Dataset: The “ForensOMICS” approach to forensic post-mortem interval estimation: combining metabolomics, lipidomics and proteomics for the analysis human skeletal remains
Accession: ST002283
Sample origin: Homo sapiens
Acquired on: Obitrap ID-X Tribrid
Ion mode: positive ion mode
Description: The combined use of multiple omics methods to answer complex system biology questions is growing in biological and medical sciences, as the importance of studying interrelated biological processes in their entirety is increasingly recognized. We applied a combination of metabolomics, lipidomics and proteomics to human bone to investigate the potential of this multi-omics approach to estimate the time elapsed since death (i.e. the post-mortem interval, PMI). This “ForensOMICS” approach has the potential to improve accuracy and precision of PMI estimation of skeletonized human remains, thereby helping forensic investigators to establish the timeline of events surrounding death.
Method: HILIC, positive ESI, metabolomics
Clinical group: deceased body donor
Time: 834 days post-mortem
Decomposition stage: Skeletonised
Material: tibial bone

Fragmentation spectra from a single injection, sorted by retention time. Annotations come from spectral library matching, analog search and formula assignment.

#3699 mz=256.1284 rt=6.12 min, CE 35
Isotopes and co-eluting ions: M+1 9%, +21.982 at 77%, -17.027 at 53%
239.1017 5 C11H15N2O4+ (NH3 lost)
211.1071 9 C10H15N2O3+ (CH3NO lost)
131.0810 5 C5H11N2O2+ (C6H7NO2 lost)
126.0544 37 C6H8NO2+ (C5H10N2O2 lost)
98.0595 100 C5H8NO+ (C6H10N2O3 lost)
86.0595 3
70.0647 21 C4H8N+ (C7H10N2O4 lost)
What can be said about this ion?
Ion C11H18N3O4+, likely [M+H]+ of C11H17N3O4; structure open. Likely class: Carboxylic acids and derivatives. Estimated probability 0.99.
Candidates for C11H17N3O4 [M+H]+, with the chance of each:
  NC(=O)C1COCCN1C(=O)CN1CCCC1=O (in silico) 0.05
  NC(=O)C1CC(O)CN1C(=O)C1CCCN1C=O (in silico) 0.05
  not listed 0.90

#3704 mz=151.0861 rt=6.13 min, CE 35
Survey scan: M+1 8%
151.0860 100 C8H11N2O+ precursor
133.0755 6 C8H9N2+ (H2O lost)
123.0911 4 C7H11N2+ (CO lost)
123.0547 15 C6H7N2O+ (C2H4 lost)
106.0646 2 C7H8N+ (CH3NO lost)
95.0599 12 C5H7N2+ (C3H4O lost)
83.0600 2 C4H7N2+ (C4H4O lost)
68.0491 2 C4H6N+ (C4H5NO lost)
56.0491 3 C3H6N+ (C5H5NO lost)
54.0335 2 C3H4N+ (C5H7NO lost)
What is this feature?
Ion formula C8H11N2O+; adduct and structure open. Estimated probability 1.00.

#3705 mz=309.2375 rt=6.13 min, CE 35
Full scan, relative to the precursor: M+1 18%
160.1326 100 C8H18NO2+ (C6H15NO3 lost)
142.1220 12 C8H16NO+ (C6H17NO4 lost)
102.0909 5 C5H12NO+
84.0803 8 C5H10N+
59.0488 6 C3H7O+
Identity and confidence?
Ion C14H33N2O5+, likely [M+H]+ of C14H32N2O5; structure open. Likely class: Organonitrogen compounds. Estimated probability 0.96.
Candidates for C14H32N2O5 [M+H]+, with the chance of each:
  CC(O)CN(CC[N+]([O-])(CC(C)O)CC(C)O)CC(C)O (in silico) 0.12
  CC(O)CN(CCN(CC(C)O)CC(O)CO)CC(C)O (in silico) 0.06
  not listed 0.82

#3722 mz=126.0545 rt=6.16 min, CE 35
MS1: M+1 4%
126.0544 100 C6H8NO2+ precursor
108.0439 5 C6H6NO+ (H2O lost)
98.0596 4 C5H8NO+ (CO lost)
81.0331 7 C5H5O+ (CH3NO lost)
80.0491 5 C5H6N+ (CH2O2 lost)
71.0124 8 C3H3O2+ (C3H5N lost)
70.0647 5 C4H8N+ (C2O2 lost)
56.0492 5 C3H6N+ (C3H2O2 lost)
54.0336 4 C3H4N+ (C3H4O2 lost)
53.0383 10 C4H5+ (C2H3NO2 lost)
Annotation?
Ion formula C6H8NO2+; adduct and structure open. Possibly formed in the source. Estimated probability 1.00.

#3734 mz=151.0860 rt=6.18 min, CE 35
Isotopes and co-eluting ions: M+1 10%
151.0859 100 C8H11N2O+ precursor
133.0754 7 C8H9N2+ (H2O lost)
123.0911 4 C7H11N2+ (CO lost)
123.0547 16 C6H7N2O+ (C2H4 lost)
95.0599 14 C5H7N2+ (C3H4O lost)
89.0593 2
83.0600 2 C4H7N2+ (C4H4O lost)
68.0491 3 C4H6N+ (C4H5NO lost)
56.0491 2 C3H6N+ (C5H5NO lost)
54.0335 3 C3H4N+ (C5H7NO lost)
What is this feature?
Ion formula C8H11N2O+; adduct and structure open. Estimated probability 1.00.

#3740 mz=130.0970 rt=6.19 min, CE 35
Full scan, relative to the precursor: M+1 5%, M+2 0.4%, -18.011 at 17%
130.0970 10 C5H12N3O+ precursor
112.0864 9 C5H10N3+ (H2O lost)
71.0487 11 C4H7O+ (CH5N3 lost)
70.0648 100 C4H8N+ (CH4N2O lost)
60.0553 6
Identity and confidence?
Ion formula C5H12N3O+; adduct and structure open. Estimated probability 1.00.

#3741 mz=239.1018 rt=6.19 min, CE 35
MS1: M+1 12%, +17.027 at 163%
196.2153 3
133.0854 6
126.0544 29 C6H8NO2+ (C5H7NO2 lost)
98.0596 100 C5H8NO+ (C6H7NO3 lost)
89.0593 16 C4H9O2+ (C7H6N2O2 lost)
83.9863 3
70.0648 33 C4H8N+ (C7H7NO4 lost)
Identity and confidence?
Ion formula C11H15N2O4+; adduct and structure open. Likely class: Carboxylic acids and derivatives. Estimated probability 0.99.

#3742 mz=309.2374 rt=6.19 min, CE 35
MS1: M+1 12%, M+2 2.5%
160.1326 100 C8H18NO2+ (C6H15NO3 lost)
142.1221 11 C8H16NO+ (C6H17NO4 lost)
102.0909 5 C5H12NO+
84.0804 9 C5H10N+
59.0488 5 C3H7O+
Identity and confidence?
Ion C14H33N2O5+, likely [M+H]+ of C14H32N2O5; structure open. Likely class: Organonitrogen compounds. Estimated probability 0.96.
Candidates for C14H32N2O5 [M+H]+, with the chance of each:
  CC(O)CN(CC[N+]([O-])(CC(C)O)CC(C)O)CC(C)O (in silico) 0.12
  CC(O)CN(CCN(CC(C)O)CC(O)CO)CC(C)O (in silico) 0.06
  not listed 0.82

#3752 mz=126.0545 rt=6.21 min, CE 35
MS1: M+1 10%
126.0544 100 C6H8NO2+ precursor
109.0279 4 C6H5O2+ (NH3 lost)
98.0596 4 C5H8NO+ (CO lost)
81.0330 6 C5H5O+ (CH3NO lost)
80.0490 6 C5H6N+ (CH2O2 lost)
71.0124 9 C3H3O2+ (C3H5N lost)
70.0647 6 C4H8N+ (C2O2 lost)
56.0492 7 C3H6N+ (C3H2O2 lost)
54.0335 5 C3H4N+ (C3H4O2 lost)
53.0383 11 C4H5+ (C2H3NO2 lost)
What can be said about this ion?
Ion formula C6H8NO2+; adduct and structure open. Possibly formed in the source. Estimated probability 1.00.

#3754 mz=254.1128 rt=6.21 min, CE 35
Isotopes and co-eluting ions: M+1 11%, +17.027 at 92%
185.9541 4
160.8907 3
143.0809 17 C6H11N2O2+ (C5H5NO2 lost)
126.0545 25 C6H8NO2+ (C5H8N2O2 lost)
122.9334 3
98.8874 3
98.0595 100 C5H8NO+ (C6H8N2O3 lost)
87.0436 7 C4H7O2+ (C7H9N3O2 lost)
70.0647 29 C4H8N+ (C7H8N2O4 lost)
Which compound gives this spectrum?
Ion formula C11H16N3O4+; adduct and structure open. Likely class: Carboxylic acids and derivatives. Estimated probability 1.00.

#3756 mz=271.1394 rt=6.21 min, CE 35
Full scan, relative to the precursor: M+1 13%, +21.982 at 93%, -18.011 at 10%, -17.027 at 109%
254.1131 6 C11H16N3O4+ (NH3 lost)
226.1178 7 C10H16N3O3+ (CH3NO lost)
155.0957 3
143.0809 47 C6H11N2O2+ (C5H8N2O2 lost)
126.0544 30 C6H8NO2+ (C5H11N3O2 lost)
114.1138 3
100.0447 3
98.0595 100 C5H8NO+ (C6H11N3O3 lost)
70.0647 28 C4H8N+
68.9610 3
What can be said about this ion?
Ion C11H19N4O4+, likely [M+H]+ of C11H18N4O4; structure open. Likely class: Carboxylic acids and derivatives. Estimated probability 0.82.

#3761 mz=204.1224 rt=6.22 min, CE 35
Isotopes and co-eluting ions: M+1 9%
204.1221 17 C9H18NO4+ precursor
145.0487 6 C6H9O4+ (C3H9N lost)
144.1013 2 C7H14NO2+ (C2H4O2 lost)
85.0279 100 C4H5O2+ acylcarnitine marker
60.0804 12 C3H10N+ protonated trimethylamine
57.0331 3 C3H5O+ (C6H13NO3 lost)
What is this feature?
C9H17NO4, seen as [M+H]+. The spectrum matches Acetylcarnitine, CC(=O)OC(CC(=O)[O-])C[N+](C)(C)C (MSI level 2). Shorthand CAR 2:0. Belongs to Lipids and lipid-like molecules > Fatty Acyls.

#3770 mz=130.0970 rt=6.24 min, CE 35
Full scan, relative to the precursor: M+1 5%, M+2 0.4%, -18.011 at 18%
130.0969 7 C5H12N3O+ precursor
112.0864 6 C5H10N3+ (H2O lost)
71.0487 10 C4H7O+ (CH5N3 lost)
70.0648 100 C4H8N+ (CH4N2O lost)
60.0553 6
Identity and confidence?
Ion C5H12N3O+, likely [M+H]+ of C5H11N3O; structure open. Estimated probability 0.88.
Candidates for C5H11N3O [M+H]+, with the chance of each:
  4-guanidinobutanal, N=C(N)NCCCC=O 0.30
  2-hydroxypyrrolidine-1-carboximidamide, N=C(N)N1CCCC1O 0.15
  not listed 0.55

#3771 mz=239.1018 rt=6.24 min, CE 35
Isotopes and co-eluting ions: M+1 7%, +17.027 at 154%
171.8918 4
133.0855 7
126.0544 30 C6H8NO2+ (C5H7NO2 lost)
98.0595 100 C5H8NO+ (C6H7NO3 lost)
89.0593 27 C4H9O2+ (C7H6N2O2 lost)
88.1148 3
70.0647 32 C4H8N+ (C7H7NO4 lost)
Best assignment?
Ion formula C11H15N2O4+; adduct and structure open. Likely class: Carboxylic acids and derivatives. Estimated probability 0.99.

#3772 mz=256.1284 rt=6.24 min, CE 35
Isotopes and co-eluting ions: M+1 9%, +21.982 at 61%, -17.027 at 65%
239.1018 5 C11H15N2O4+ (NH3 lost)
211.1069 7 C10H15N2O3+ (CH3NO lost)
131.0811 4 C5H11N2O2+ (C6H7NO2 lost)
126.0544 35 C6H8NO2+ (C5H10N2O2 lost)
98.0596 100 C5H8NO+ (C6H10N2O3 lost)
86.0596 7 C4H8NO+ (C7H10N2O3 lost)
72.0805 3
70.0648 26 C4H8N+ (C7H10N2O4 lost)
What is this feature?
Ion C11H18N3O4+, likely [M+H]+ of C11H17N3O4; structure open. Likely class: Carboxylic acids and derivatives. Estimated probability 0.99.
Candidates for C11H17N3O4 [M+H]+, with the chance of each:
  NC(=O)C1COCCN1C(=O)CN1CCCC1=O (in silico) 0.05
  NC(=O)C1CC(O)CN1C(=O)C1CCCN1C=O (in silico) 0.05
  not listed 0.90

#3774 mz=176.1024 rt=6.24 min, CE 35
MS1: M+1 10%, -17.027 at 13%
176.1023 56 C6H14N3O3+ precursor
141.9855 9
140.0051 9
134.0805 31 C5H12NO3+ (CH2N2 lost)
117.0541 100 C5H9O3+ (CH5N3 lost)
116.0813 26 C4H10N3O+ (C2H4O2 lost)
85.0280 19 C4H5O2+ (C2H9N3O lost)
72.0623 8
71.9086 9
57.0332 27 C3H5O+ (C3H9N3O2 lost)
Identity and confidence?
Ion C6H14N3O3+, likely [M+H]+ of C6H13N3O3; structure open. Estimated probability 0.98.
Candidates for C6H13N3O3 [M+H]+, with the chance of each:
  COC(=O)C(O)CCN=C(N)N (in silico) 0.10
  not listed 0.90

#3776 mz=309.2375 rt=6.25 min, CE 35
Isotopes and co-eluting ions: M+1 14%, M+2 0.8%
160.1325 100 C8H18NO2+ (C6H15NO3 lost)
142.1220 12 C8H16NO+ (C6H17NO4 lost)
102.0908 4 C5H12NO+
84.0803 9 C5H10N+
59.0488 5 C3H7O+
Identity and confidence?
Ion C14H33N2O5+, likely [M+H]+ of C14H32N2O5; structure open. Likely class: Organonitrogen compounds. Estimated probability 0.96.
Candidates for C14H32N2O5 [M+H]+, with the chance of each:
  CC(O)CN(CC[N+]([O-])(CC(C)O)CC(C)O)CC(C)O (in silico) 0.12
  CC(O)CN(CCN(CC(C)O)CC(O)CO)CC(C)O (in silico) 0.06
  not listed 0.82

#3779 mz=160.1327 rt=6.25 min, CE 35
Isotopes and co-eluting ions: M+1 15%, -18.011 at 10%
160.1323 100 C8H18NO2+ precursor
142.1218 23 C8H16NO+ (H2O lost)
111.8784 23
102.0908 29 C5H12NO+ (C3H6O lost)
101.0592 72 C5H9O2+ (C3H9N lost)
84.0803 67 C5H10N+ (C3H8O2 lost)
84.0621 19
59.0488 93 C3H7O+ (C5H11NO lost)
Identity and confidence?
Ion formula C8H18NO2+; adduct and structure open. Estimated probability 1.00.

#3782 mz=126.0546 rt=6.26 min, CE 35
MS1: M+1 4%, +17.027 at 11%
126.0543 100 C6H8NO2+ precursor
108.0437 7 C6H6NO+ (H2O lost)
81.0330 8 C5H5O+ (CH3NO lost)
80.0491 6 C5H6N+ (CH2O2 lost)
71.0123 9 C3H3O2+ (C3H5N lost)
70.0647 7 C4H8N+ (C2O2 lost)
56.0491 7 C3H6N+ (C3H2O2 lost)
55.0176 4 C3H3O+ (C3H5NO lost)
54.0334 3 C3H4N+ (C3H4O2 lost)
53.0382 13 C4H5+ (C2H3NO2 lost)
Best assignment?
Ion formula C6H8NO2+; adduct and structure open. Possibly formed in the source. Estimated probability 1.00.

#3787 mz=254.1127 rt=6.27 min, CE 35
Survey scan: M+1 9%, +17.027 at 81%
247.2782 3
151.1045 3
145.0210 3
143.0808 22 C6H11N2O2+ (C5H5NO2 lost)
126.0544 19 C6H8NO2+ (C5H8N2O2 lost)
98.0595 100 C5H8NO+ (C6H8N2O3 lost)
87.0437 5 C4H7O2+ (C7H9N3O2 lost)
70.0647 33 C4H8N+ (C7H8N2O4 lost)
What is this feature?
Ion formula C11H16N3O4+; adduct and structure open. Likely class: Carboxylic acids and derivatives. Estimated probability 1.00.

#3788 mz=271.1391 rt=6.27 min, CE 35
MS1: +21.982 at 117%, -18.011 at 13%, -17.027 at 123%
254.1125 5 C11H16N3O4+ (NH3 lost)
226.1173 5 C10H16N3O3+ (CH3NO lost)
143.0808 47 C6H11N2O2+ (C5H8N2O2 lost)
126.0543 27 C6H8NO2+ (C5H11N3O2 lost)
98.0595 100 C5H8NO+ (C6H11N3O3 lost)
70.0647 23 C4H8N+
Best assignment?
Ion C11H19N4O4+, likely [M+H]+ of C11H18N4O4; structure open. Likely class: Carboxylic acids and derivatives. Estimated probability 0.82.

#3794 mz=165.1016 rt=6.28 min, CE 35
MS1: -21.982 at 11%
165.1015 100 C9H13N2O+ precursor
153.1660 2
147.0909 6 C9H11N2+ (H2O lost)
137.1067 5 C8H13N2+ (CO lost)
137.0703 9 C7H9N2O+ (C2H4 lost)
109.0755 12 C6H9N2+ (C3H4O lost)
70.0647 3 C4H8N+ (C5H5NO lost)
68.0489 2 C4H6N+ (C5H7NO lost)
Annotation?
Ion C9H13N2O+, likely [M+H]+ of C9H12N2O; structure open. Estimated probability 0.76.

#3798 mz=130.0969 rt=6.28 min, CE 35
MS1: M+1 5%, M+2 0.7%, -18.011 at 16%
130.0969 7 C5H12N3O+ precursor
112.0864 6 C5H10N3+ (H2O lost)
88.1116 6
71.0487 10 C4H7O+ (CH5N3 lost)
70.0648 100 C4H8N+ (CH4N2O lost)
60.0553 5
Which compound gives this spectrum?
Ion C5H12N3O+, likely [M+H]+ of C5H11N3O; structure open. Estimated probability 0.88.
Candidates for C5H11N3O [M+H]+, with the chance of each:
  4-guanidinobutanal, N=C(N)NCCCC=O 0.30
  2-hydroxypyrrolidine-1-carboximidamide, N=C(N)N1CCCC1O 0.15
  not listed 0.55

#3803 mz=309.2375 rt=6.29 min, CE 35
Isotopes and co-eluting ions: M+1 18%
160.1325 100 C8H18NO2+ (C6H15NO3 lost)
142.1220 12 C8H16NO+ (C6H17NO4 lost)
102.0908 5 C5H12NO+
84.0803 10 C5H10N+
59.0488 4 C3H7O+
Which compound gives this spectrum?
Ion C14H33N2O5+, likely [M+H]+ of C14H32N2O5; structure open. Likely class: Organonitrogen compounds. Estimated probability 0.96.
Candidates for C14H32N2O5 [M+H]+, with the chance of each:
  CC(O)CN(CC[N+]([O-])(CC(C)O)CC(C)O)CC(C)O (in silico) 0.12
  CC(O)CN(CCN(CC(C)O)CC(O)CO)CC(C)O (in silico) 0.06
  not listed 0.82

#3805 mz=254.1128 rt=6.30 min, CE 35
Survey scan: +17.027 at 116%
251.2861 4
239.1015 7
211.1070 15 C10H15N2O3+ (HNCO lost)
156.1651 3
131.0803 3
126.0543 34 C6H8NO2+ (C5H8N2O2 lost)
98.0595 100 C5H8NO+ (C6H8N2O3 lost)
86.0596 10 C4H8NO+ (C7H8N2O3 lost)
80.8730 3
70.0647 22 C4H8N+ (C7H8N2O4 lost)
Annotation?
Ion formula C11H16N3O4+; adduct and structure open. Likely class: Carboxylic acids and derivatives. Estimated probability 1.00.

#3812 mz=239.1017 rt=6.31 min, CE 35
210.1975 11
157.1568 11
145.8977 11
133.0854 25
126.0544 27 C6H8NO2+ (C5H7NO2 lost)
98.0596 100 C5H8NO+ (C6H7NO3 lost)
89.0592 84 C4H9O2+ (C7H6N2O2 lost)
86.0598 11 C4H8NO+ (C7H7NO3 lost)
70.0648 34 C4H8N+ (C7H7NO4 lost)
Identity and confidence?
Ion formula C11H15N2O4+; adduct and structure open. Likely class: Carboxylic acids and derivatives. Estimated probability 0.99.
Candidates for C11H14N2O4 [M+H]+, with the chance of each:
  2-[[2-(2-oxopyrrolidin-1-yl)acetyl]amino]pent-4-ynoic acid, C#CCC(NC(=O)CN1CCCC1=O)C(=O)O 0.37
  C#CCN(CC(=O)O)C(=O)CN1CCCC1=O 0.13
  Dietziamide C, CC1NC(=O)C(CC2=C(O)C(C)NC2=O)=C1O 0.03
  not listed 0.47

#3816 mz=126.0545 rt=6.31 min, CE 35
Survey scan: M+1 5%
126.0544 100 C6H8NO2+ precursor
108.0438 6 C6H6NO+ (H2O lost)
81.0330 7 C5H5O+ (CH3NO lost)
80.0490 3 C5H6N+ (CH2O2 lost)
71.0123 7 C3H3O2+ (C3H5N lost)
70.0647 4 C4H8N+ (C2O2 lost)
57.0332 3 C3H5O+ (C3H3NO lost)
56.0491 6 C3H6N+ (C3H2O2 lost)
54.0335 5 C3H4N+ (C3H4O2 lost)
53.0383 8 C4H5+ (C2H3NO2 lost)
What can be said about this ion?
Ion formula C6H8NO2+; adduct and structure open. Possibly formed in the source. Estimated probability 1.00.

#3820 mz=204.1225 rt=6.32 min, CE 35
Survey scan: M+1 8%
204.1222 15 C9H18NO4+ precursor
145.0490 6 C6H9O4+ (C3H9N lost)
144.1012 3 C7H14NO2+ (C2H4O2 lost)
85.0280 100 C4H5O2+ acylcarnitine marker
60.0804 9 C3H10N+ protonated trimethylamine
57.0331 2 C3H5O+ (C6H13NO3 lost)
What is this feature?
Level 2: Acetylcarnitine | C9H17NO4 | [M+H]+ | CC(=O)OC(CC(=O)[O-])C[N+](C)(C)C. Class: Lipids and lipid-like molecules / Fatty Acyls.

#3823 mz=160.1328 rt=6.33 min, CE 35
160.1325 100 C8H18NO2+ precursor
142.1220 31 C8H16NO+ (H2O lost)
101.0592 96 C5H9O2+ (C3H9N lost)
92.0520 27
86.0596 25 C4H8NO+ (C4H10O lost)
84.9289 20
84.0803 74 C5H10N+ (C3H8O2 lost)
61.0093 20
59.0488 95 C3H7O+ (C5H11NO lost)
56.0491 20 C3H6N+ (C5H12O2 lost)
What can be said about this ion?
Ion formula C8H18NO2+; adduct and structure open. Estimated probability 1.00.

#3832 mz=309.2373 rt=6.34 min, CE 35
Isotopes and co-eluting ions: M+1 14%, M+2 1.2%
160.1325 100 C8H18NO2+ (C6H15NO3 lost)
142.1220 10 C8H16NO+ (C6H17NO4 lost)
102.0908 4 C5H12NO+
84.0803 9 C5H10N+
59.0488 4
What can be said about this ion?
Ion C14H33N2O5+, likely [M+H]+ of C14H32N2O5; structure open. Likely class: Organonitrogen compounds. Estimated probability 0.96.
Candidates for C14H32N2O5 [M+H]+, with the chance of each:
  CC(O)CN(CC[N+]([O-])(CC(C)O)CC(C)O)CC(C)O (in silico) 0.12
  CC(O)CN(CCN(CC(C)O)CC(O)CO)CC(C)O (in silico) 0.06
  not listed 0.82

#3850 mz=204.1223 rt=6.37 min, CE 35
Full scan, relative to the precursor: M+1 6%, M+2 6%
204.1224 16 C9H18NO4+ precursor
145.0489 5 C6H9O4+ (C3H9N lost)
144.1015 3
85.0280 100 C4H5O2+ (C5H13NO2 lost)
60.0804 8 C3H10N+ (C6H8O4 lost)
Identity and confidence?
Ion formula C9H18NO4+; adduct and structure open. Likely class: Carboxylic acids and derivatives. Estimated probability 1.00.

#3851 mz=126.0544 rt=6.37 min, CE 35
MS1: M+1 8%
126.0543 100 C6H8NO2+ precursor
108.0439 5 C6H6NO+ (H2O lost)
81.0330 7 C5H5O+ (CH3NO lost)
80.0490 5 C5H6N+ (CH2O2 lost)
71.0123 6 C3H3O2+ (C3H5N lost)
70.0647 4 C4H8N+ (C2O2 lost)
56.0491 5 C3H6N+ (C3H2O2 lost)
55.0175 3 C3H3O+ (C3H5NO lost)
54.0335 3 C3H4N+ (C3H4O2 lost)
53.0382 8 C4H5+ (C2H3NO2 lost)
Best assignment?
Ion formula C6H8NO2+; adduct and structure open. Possibly formed in the source. Estimated probability 1.00.

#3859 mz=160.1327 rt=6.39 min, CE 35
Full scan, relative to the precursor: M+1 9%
160.1324 54 C8H18NO2+ precursor
142.1221 28 C8H16NO+ (H2O lost)
101.0592 70 C5H9O2+ (C3H9N lost)
87.0437 29 C4H7O2+ (C4H11N lost)
86.0596 100 C4H8NO+ (C4H10O lost)
84.0803 61 C5H10N+ (C3H8O2 lost)
59.0488 77 C3H7O+ (C5H11NO lost)
58.0648 20 C3H8N+ (C5H10O2 lost)
57.0444 32
56.0492 22 C3H6N+ (C5H12O2 lost)
What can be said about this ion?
Ion formula C8H18NO2+; adduct and structure open. Estimated probability 1.00.

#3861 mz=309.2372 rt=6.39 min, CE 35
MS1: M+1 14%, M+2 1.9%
160.1325 100 C8H18NO2+ (C6H15NO3 lost)
142.1220 12 C8H16NO+ (C6H17NO4 lost)
102.0908 5 C5H12NO+
84.0803 9 C5H10N+
59.0488 3
Identity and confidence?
Ion C14H33N2O5+, likely [M+H]+ of C14H32N2O5; structure open. Likely class: Organonitrogen compounds. Estimated probability 0.96.
Candidates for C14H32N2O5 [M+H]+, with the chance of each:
  CC(O)CN(CC[N+]([O-])(CC(C)O)CC(C)O)CC(C)O (in silico) 0.12
  CC(O)CN(CCN(CC(C)O)CC(O)CO)CC(C)O (in silico) 0.06
  not listed 0.82

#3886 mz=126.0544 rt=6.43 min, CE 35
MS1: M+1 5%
126.0543 100 C6H8NO2+ precursor
108.0438 5 C6H6NO+ (H2O lost)
81.0331 6 C5H5O+ (CH3NO lost)
80.0490 5 C5H6N+ (CH2O2 lost)
71.0123 6 C3H3O2+ (C3H5N lost)
70.0648 3 C4H8N+ (C2O2 lost)
68.9968 3 C3HO2+ (C3H7N lost)
56.0492 6 C3H6N+ (C3H2O2 lost)
55.0539 3 C4H7+ (C2HNO2 lost)
53.0383 9 C4H5+ (C2H3NO2 lost)
Identity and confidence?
Ion formula C6H8NO2+; adduct and structure open. Estimated probability 1.00.

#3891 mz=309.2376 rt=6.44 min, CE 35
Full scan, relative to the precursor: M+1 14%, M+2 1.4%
160.1325 100 C8H18NO2+ (C6H15NO3 lost)
142.1220 9 C8H16NO+ (C6H17NO4 lost)
102.0908 4 C5H12NO+
84.0803 7 C5H10N+
59.0488 3
Best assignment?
Ion C14H33N2O5+, likely [M+H]+ of C14H32N2O5; structure open. Likely class: Organonitrogen compounds. Estimated probability 0.96.
Candidates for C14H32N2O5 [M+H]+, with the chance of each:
  CC(O)CN(CC[N+]([O-])(CC(C)O)CC(C)O)CC(C)O (in silico) 0.12
  CC(O)CN(CCN(CC(C)O)CC(O)CO)CC(C)O (in silico) 0.06
  not listed 0.82

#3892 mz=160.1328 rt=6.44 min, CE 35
160.1326 100 C8H18NO2+ precursor
142.1218 20 C8H16NO+ (H2O lost)
113.9075 15
101.0593 70 C5H9O2+ (C3H9N lost)
86.0596 65 C4H8NO+ (C4H10O lost)
84.0804 56 C5H10N+ (C3H8O2 lost)
69.9067 14
59.0488 99 C3H7O+ (C5H11NO lost)
What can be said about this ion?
Ion formula C8H18NO2+; adduct and structure open. Estimated probability 1.00.

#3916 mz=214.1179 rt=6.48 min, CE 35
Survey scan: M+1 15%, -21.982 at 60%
214.1177 100 C9H16N3O3+ precursor
169.0968 20 C8H13N2O2+ (CH3NO lost)
154.0857 36 C8H12NO2+ (CH4N2O lost)
112.0751 78 C6H10NO+ (C3H6N2O2 lost)
101.0704 71 C4H9N2O+ (C5H7NO2 lost)
94.0646 31 C6H8N+ (C3H8N2O3 lost)
86.0595 66 C4H8NO+ (C5H8N2O2 lost)
81.0693 27 C6H9+ (C3H7N3O3 lost)
74.0463 15
56.0491 34 C3H6N+ (C6H10N2O3 lost)
Identity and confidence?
Ion formula probably C9H16N3O3+. Likely class: Carboxylic acids and derivatives. Estimated probability 0.89.
